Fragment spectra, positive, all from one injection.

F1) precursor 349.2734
m/z 81.0705  47 [C6H9+] / 95.0860  54 [C7H11+] / 107.0860  55 [C8H11+] / 109.1015  69 [C8H13+] / 119.0857  56 [C9H11+] / 121.1013  57 [C9H13+] / 133.1013  74 [C10H13+] / 135.1169  74 [C10H15+] / 147.1168  112 [C11H15+] / 149.0962  59 / 151.1117  66 [C10H15O+] / 161.1324  54 [C12H17+] / 163.1116  133 [C11H15O+] / 303.2681  250 [C21H35O+ (loss of CH2O2)] / 331.2630  1000 [C22H35O2+ (loss of H2O)]
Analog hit: Prostaglandin A1 | CCCCCC(O)C=CC1C=CC(=O)C1CCCCCCC(=O)O | [M+H-H2O]+ | delta +30.0470 | +C2H6. That gives C22H37O3+. The formula is firmer than the structure. Eluted at 10.8 min.

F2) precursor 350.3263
m/z 85.1018  436 [C6H13+] / 87.0446  108 [C4H7O2+] / 89.0603  764 / 107.0706  52 [C4H11O3+] / 133.0861  246 / 151.0966  1000 [C6H15O4+] / 304.2715  71 / 332.2664  247 / 333.2998  273 [C19H41O4+ (loss of NH3)]
C19H44NO4+; most likely C19H40O4 as [M+NH4]+. No structure assigned. Likely class: Organooxygen compounds. Eluted at 10.8 min.
Possible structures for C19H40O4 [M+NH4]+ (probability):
- 2-[2-(2-tridecoxyethoxy)ethoxy]ethanol, CCCCCCCCCCCCCOCCOCCOCCO 0.46
- 2-[2-[2-(11-methyldodecoxy)ethoxy]ethoxy]ethanol, CC(C)CCCCCCCCCCOCCOCCOCCO 0.05
- CCCCCCCCCCCCOCCCOCCOCCO (in silico) 0.03
- not listed 0.46

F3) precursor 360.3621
m/z 91.0547  416 [C7H7+] / 119.0858  27 [C9H11+] / 268.2996  260 [C18H38N+ (loss of C7H8)] / 360.3622  1000 [C25H46N+ (precursor)]
Cetalkonium, CCCCCCCCCCCCCCCC[N+](C)(C)Cc1ccccc1 or a close isomer (C25H46N, [M]+). Likely class: Benzene and substituted derivatives. Eluted at 10.9 min.
Possible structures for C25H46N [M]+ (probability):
- Cetalkonium, CCCCCCCCCCCCCCCC[N+](C)(C)Cc1ccccc1 0.97
- not listed 0.03

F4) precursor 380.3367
m/z 85.1017  104 [C6H13+] / 89.0602  1000 / 107.0706  65 [C4H11O3+] / 133.0860  473 / 149.0960  48 [C10H13O+] / 151.0966  77 [C6H15O4+] / 177.1122  95 / 195.1227  650 [C8H19O5+] / 348.2614  318 / 363.3103  265 [C20H43O5+ (loss of NH3)]
The ion is C20H46NO5+. This ion alone may not settle the call. Eluted at 10.9 min.

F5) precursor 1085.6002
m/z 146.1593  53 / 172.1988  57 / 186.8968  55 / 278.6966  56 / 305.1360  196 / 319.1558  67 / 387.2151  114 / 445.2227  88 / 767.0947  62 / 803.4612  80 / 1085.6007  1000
Unknown. Eluted at 10.9 min.

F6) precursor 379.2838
m/z 81.0705  78 [C6H9+] / 93.0704  104 [C7H9+] / 95.0860  100 [C7H11+] / 107.0859  93 [C8H11+] / 109.1015  51 [C8H13+] / 119.0857  47 [C9H11+] / 121.1014  190 [C9H13+] / 133.1012  57 [C10H13+] / 135.1168  52 [C10H15+] / 149.0961  268 [C10H13O+] / 151.1117  90 [C10H15O+] / 153.1273  90 [C10H17O+] / 161.1324  43 [C12H17+] / 163.1117  117 [C11H15O+] / 165.0910  62 [C10H13O2+] / 181.1222  160 [C11H17O2+] / 347.2579  1000 [C22H35O3+ (loss of CH4O)] / 379.2833  115 [C23H39O4+ (precursor)]
The ion is C23H39O4+. Eluted at 10.9 min.

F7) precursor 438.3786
m/z 85.1018  257 [C6H13+] / 89.0603  1000 / 117.0550  104 [C5H9O3+] / 133.0861  756 / 151.0964  62 [C6H15O4+] / 177.1122  144 / 195.1222  43 [C8H19O5+] / 239.1488  554 [C10H23O6+] / 421.3522  306 [C23H49O6+ (loss of NH3)]
C23H52NO6+; most likely C23H48O6 as [M+NH4]+. No structure assigned. Likely class: Organooxygen compounds. Eluted at 10.9 min.
Possible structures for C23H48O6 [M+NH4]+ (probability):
- 2-[2-[2-[2-(2-tridecoxyethoxy)ethoxy]ethoxy]ethoxy]ethanol, CCCCCCCCCCCCCOCCOCCOCCOCCOCCO 0.30
- not listed 0.70

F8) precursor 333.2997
m/z 81.0708  60 [C6H9+] / 85.1018  421 [C6H13+] / 89.0603  1000 / 91.0546  73 [C7H7+] / 93.0703  61 [C7H9+] / 95.0860  78 [C7H11+] / 104.9685  165 / 105.0702  56 [C8H9+] / 107.0706  64 [C4H11O3+] / 107.0860  64 [C8H11+] / 109.1017  68 [C8H13+] / 119.0858  58 [C9H11+] / 122.9790  149 / 133.0861  213 / 145.1015  57 / 149.0960  74 / 151.0965  547 [C6H15O4+] / 301.2155  54
C19H41O4+; most likely C19H40O4 as [M+H]+. No structure assigned. Likely class: Organooxygen compounds. Eluted at 10.9 min.
Possible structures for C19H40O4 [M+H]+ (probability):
- 2-[2-(2-tridecoxyethoxy)ethoxy]ethanol, CCCCCCCCCCCCCOCCOCCOCCO 0.51
- not listed 0.49

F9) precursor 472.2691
m/z 91.0547  1000 [C7H7+] / 111.1171  459 [C8H15+] / 199.1692  135 [C12H23O2+]
The ion is C27H38NO6+. Likely class: Benzene and substituted derivatives. Eluted at 11.0 min.

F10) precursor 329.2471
m/z 81.0704  179 [C6H9+] / 91.0547  145 [C7H7+] / 93.0703  217 [C7H9+] / 95.0860  163 [C7H11+] / 105.0703  140 [C8H9+] / 107.0858  164 [C8H11+] / 109.1015  147 [C8H13+] / 119.0857  169 [C9H11+] / 121.1014  174 [C9H13+] / 131.0856  191 [C10H11+] / 133.1013  194 [C10H13+] / 145.1012  168 [C11H13+] / 147.1169  146 [C11H15+] / 159.1169  139 [C12H15+] / 161.1324  134 [C12H17+] / 173.1325  134 [C13H17+] / 175.1481  133 [C13H19+] / 329.2470  1000 [C22H33O2+ (precursor)]
The ion is C22H33O2+. Likely class: Fatty Acyls. Eluted at 11.0 min.

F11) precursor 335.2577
m/z 107.0858  41 [C8H11+] / 109.1002  54 / 121.1014  45 [C9H13+] / 133.1012  58 [C10H13+] / 135.1169  89 [C10H15+] / 147.1168  73 [C11H15+] / 149.0962  45 [C10H13O+] / 151.1117  57 [C10H15O+] / 163.1117  115 [C11H15O+] / 275.2368  240 [C19H31O+ (loss of C2H4O2)] / 303.2317  1000 [C20H31O2+ (loss of CH4O)] / 335.2581  82 [C21H35O3+ (precursor)]
C21H35O3+; most likely C21H34O3 as [M+H]+. No structure assigned. Eluted at 11.0 min.

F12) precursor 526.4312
m/z 87.0443  43 [C4H7O2+] / 89.0602  1000 / 133.0860  674 / 177.1121  148 / 327.2013  363 [C14H31O8+]
C27H60NO8+; most likely C27H56O8 as [M+NH4]+. No structure assigned. Eluted at 11.0 min.
Possible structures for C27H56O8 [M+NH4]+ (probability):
- CCCCCCCCCCCCCOCCOCCOCCOCCOCCOCCOCCO 0.19
- CCCCCCCCCCCC(C)OCCOCCOCCOCCOCCOCCOCCO (in silico) 0.10
- not listed 0.71

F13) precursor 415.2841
m/z 95.0861  76 [C7H11+] / 107.0861  74 [C8H11+] / 109.0651  308 [C7H9O+] / 133.1016  117 [C10H13+] / 137.0961  758 [C9H13O+] / 149.0963  127 [C10H13O+] / 151.1122  97 [C10H15O+] / 159.1169  75 [C12H15+] / 215.1068  76 [C14H15O2+] / 216.1142  228 [C14H16O2+•] / 229.1222  885 [C15H17O2+] / 244.1456  786 [C16H20O2+•] / 245.1534  185 [C16H21O2+] / 279.1958  450 [C17H27O3+] / 319.2263  400 [C20H31O3+ (loss of C6H8O)] / 334.2455  237 / 386.2450  237 [C24H34O4+•] / 415.2843  1000 [C26H39O4+ (precursor)]
The ion is C26H39O4+. Eluted at 11.1 min.

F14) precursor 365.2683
m/z 81.0705  104 [C6H9+] / 91.0547  79 [C7H7+] / 93.0704  94 [C7H9+] / 105.0703  62 [C8H9+] / 107.0860  97 [C8H11+] / 109.1015  77 [C8H13+] / 121.1014  178 [C9H13+] / 123.0810  93 [C8H11O+] / 133.1014  178 [C10H13+] / 147.1169  75 [C11H15+] / 149.0962  418 [C10H13O+] / 151.1118  250 [C10H15O+] / 153.1276  62 [C10H17O+] / 163.1120  155 [C11H15O+] / 181.1225  94 [C11H17O2+] / 291.2318  382 [C19H31O2+ (loss of C3H6O2)] / 333.2423  1000 [C21H33O3+ (loss of CH4O)] / 365.2706  133 [C22H37O4+ (precursor)]
The ion is C22H37O4+. Eluted at 11.1 min.

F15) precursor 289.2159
m/z 81.0705  249 [C6H9+] / 91.0548  298 [C7H7+] / 93.0704  323 [C7H9+] / 95.0857  242 [C7H11+] / 105.0702  242 [C8H9+] / 119.0860  328 [C9H11+] / 121.1015  247 [C9H13+] / 131.0857  310 [C10H11+] / 133.1014  363 [C10H13+] / 135.1172  228 [C10H15+] / 145.1012  296 [C11H13+] / 147.1168  245 [C11H15+] / 173.1326  269 [C13H17+] / 215.1796  1000 [C16H23+ (loss of C3H6O2)] / 229.1951  325 [C17H25+ (loss of C2H4O2)] / 239.1798  298 [C18H23+ (loss of CH6O2)] / 257.1898  554 [C18H25O+ (loss of CH4O)] / 289.2159  911 [C19H29O2+ (precursor)]
The ion is C19H29O2+. Eluted at 11.1 min.

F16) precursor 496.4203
m/z 89.0603  1000 / 117.0915  48 [C6H13O2+] / 133.0861  682 / 177.1120  142 / 239.1482  53 [C10H23O6+] / 283.1751  512 [C12H27O7+]
C26H58NO7+; most likely C26H54O7 as [M+NH4]+. No structure assigned. Likely class: Organooxygen compounds. Eluted at 11.2 min.
Possible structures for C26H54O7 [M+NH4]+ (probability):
- 3,6,9,12,15,18-Hexaoxadotriacontan-1-ol, CCCCCCCCCCCCCCOCCOCCOCCOCCOCCOCCO 0.30
- CCCCCCCCCCCCC(C)OCCOCCOCCOCCOCCOCCO (in silico) 0.07
- not listed 0.63

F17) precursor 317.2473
m/z 81.0705  429 [C6H9+] / 91.0548  322 [C7H7+] / 93.0704  347 [C7H9+] / 95.0860  404 [C7H11+] / 105.0701  291 [C8H9+] / 107.0857  302 [C8H11+] / 109.1016  304 [C8H13+] / 119.0860  386 [C9H11+] / 121.1011  358 [C9H13+] / 131.0858  346 [C10H11+] / 133.1013  369 [C10H13+] / 135.1172  270 [C10H15+] / 147.1171  346 [C11H15+] / 161.1333  300 [C12H17+] / 175.1491  230 [C13H19+] / 267.2117  239 [C20H27+ (loss of CH6O2)] / 285.2205  312 / 317.2470  1000 [C21H33O2+ (precursor)]
The ion is C21H33O2+. Eluted at 11.3 min.

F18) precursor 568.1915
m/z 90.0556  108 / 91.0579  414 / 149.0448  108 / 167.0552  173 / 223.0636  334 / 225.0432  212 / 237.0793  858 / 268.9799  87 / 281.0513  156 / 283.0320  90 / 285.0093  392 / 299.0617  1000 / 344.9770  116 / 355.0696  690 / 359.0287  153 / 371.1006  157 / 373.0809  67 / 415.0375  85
Unknown. Eluted at 11.6 min.

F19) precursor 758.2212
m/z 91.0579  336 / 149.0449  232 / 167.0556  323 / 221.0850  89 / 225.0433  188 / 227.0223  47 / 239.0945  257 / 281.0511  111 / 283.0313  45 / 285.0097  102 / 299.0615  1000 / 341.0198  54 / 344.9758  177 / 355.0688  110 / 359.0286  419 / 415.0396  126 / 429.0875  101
No annotation. Eluted at 11.7 min.

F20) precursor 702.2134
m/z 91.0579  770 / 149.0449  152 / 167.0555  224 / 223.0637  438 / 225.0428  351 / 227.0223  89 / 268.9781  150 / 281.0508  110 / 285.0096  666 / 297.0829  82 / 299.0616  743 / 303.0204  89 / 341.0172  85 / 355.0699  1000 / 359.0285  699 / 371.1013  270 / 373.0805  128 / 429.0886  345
Unknown. Eluted at 11.8 min.

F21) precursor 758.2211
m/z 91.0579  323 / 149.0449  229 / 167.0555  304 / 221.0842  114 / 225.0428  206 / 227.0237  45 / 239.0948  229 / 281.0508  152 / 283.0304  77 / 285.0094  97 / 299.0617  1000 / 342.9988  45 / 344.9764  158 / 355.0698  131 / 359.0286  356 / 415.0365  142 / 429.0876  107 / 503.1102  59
Unknown. Eluted at 11.8 min.

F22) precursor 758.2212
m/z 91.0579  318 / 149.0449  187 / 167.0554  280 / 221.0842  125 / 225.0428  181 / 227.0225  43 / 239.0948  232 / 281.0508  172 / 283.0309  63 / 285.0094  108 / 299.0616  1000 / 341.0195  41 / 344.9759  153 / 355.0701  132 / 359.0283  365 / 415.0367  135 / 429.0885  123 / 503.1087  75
Not annotated. Eluted at 11.9 min.

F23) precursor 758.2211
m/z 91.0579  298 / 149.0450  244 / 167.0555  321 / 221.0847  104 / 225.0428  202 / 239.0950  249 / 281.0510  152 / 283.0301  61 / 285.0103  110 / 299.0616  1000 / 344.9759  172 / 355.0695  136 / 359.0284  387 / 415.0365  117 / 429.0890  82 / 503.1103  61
No confident match or formula. Eluted at 12.0 min.

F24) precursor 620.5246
m/z 81.0706  333 [C6H9+] / 82.0658  347 [C5H8N+] / 83.0862  242 [C6H11+] / 91.0548  421 [C7H7+] / 93.0704  491 [C7H9+] / 94.0656  498 [C6H8N+] / 95.0496  221 [C6H7O+] / 95.0860  288 [C7H11+] / 97.1016  364 [C7H13+] / 105.0704  177 [C8H9+] / 119.0858  197 [C9H11+] / 181.1587  599 [C12H21O+] / 290.2479  547 [C19H32NO+] / 294.2791  765 [C19H36NO+] / 308.2579  199 [C19H34NO2+] / 554.4927  305 [C37H64NO2+ (loss of CH6O3)] / 566.4930  258 [C38H64NO2+ (loss of 3 H2O)] / 584.5038  1000 [C38H66NO3+ (loss of 2 H2O)]
The ion is C38H70NO5+. Eluted at 12.0 min.

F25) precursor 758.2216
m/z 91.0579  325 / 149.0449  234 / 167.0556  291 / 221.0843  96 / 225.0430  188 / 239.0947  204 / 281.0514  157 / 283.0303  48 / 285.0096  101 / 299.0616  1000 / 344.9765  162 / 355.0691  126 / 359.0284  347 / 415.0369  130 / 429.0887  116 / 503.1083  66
Unknown. Eluted at 12.1 min.

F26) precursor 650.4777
m/z 79.0549  585 [C6H7+] / 81.0705  591 [C6H9+] / 91.0548  1000 [C7H7+] / 93.0703  692 [C7H9+] / 95.0861  462 [C7H11+] / 105.0703  514 [C8H9+] / 107.0859  375 [C8H11+] / 117.0701  418 [C9H9+] / 119.0859  529 [C9H11+] / 121.1015  317 [C9H13+] / 131.0856  588 [C10H11+] / 133.1014  365 [C10H13+] / 143.0857  224 [C11H11+] / 145.1012  391 [C11H13+] / 159.1169  386 [C12H15+] / 161.1328  233 [C12H17+] / 173.1326  273 [C13H17+] / 201.1643  223 [C15H21+]
Lipid: DG 38:10 (C41H60O5, [M+NH4]+). Eluted at 12.1 min.

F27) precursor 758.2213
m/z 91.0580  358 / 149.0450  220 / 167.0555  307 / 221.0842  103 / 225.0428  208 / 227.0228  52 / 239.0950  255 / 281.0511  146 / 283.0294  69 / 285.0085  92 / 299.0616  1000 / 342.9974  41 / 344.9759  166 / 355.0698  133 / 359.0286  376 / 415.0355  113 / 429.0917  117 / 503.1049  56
Not annotated. Eluted at 12.2 min.

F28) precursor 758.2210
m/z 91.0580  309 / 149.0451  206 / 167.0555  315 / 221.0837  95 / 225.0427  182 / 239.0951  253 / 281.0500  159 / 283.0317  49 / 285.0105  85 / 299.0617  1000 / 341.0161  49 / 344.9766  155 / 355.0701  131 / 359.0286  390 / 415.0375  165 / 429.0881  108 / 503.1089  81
Unknown. Eluted at 12.3 min.

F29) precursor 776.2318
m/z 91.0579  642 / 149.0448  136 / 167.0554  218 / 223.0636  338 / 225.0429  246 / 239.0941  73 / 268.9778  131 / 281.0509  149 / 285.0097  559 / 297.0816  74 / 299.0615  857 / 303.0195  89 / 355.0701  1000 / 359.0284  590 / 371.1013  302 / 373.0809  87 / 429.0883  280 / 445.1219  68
No confident match or formula. Eluted at 12.4 min.

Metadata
Source given for the study: Lingulodinium
Instrument: Q Exactive
Material: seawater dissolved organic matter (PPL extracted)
Setting: coastal pier, red tide bloom
Method: positive mode
Study: Environmental Metabolomics from Red Tide, Spring 2020 at Scripps Pier (San Diego, Southern California), TOM + SSA
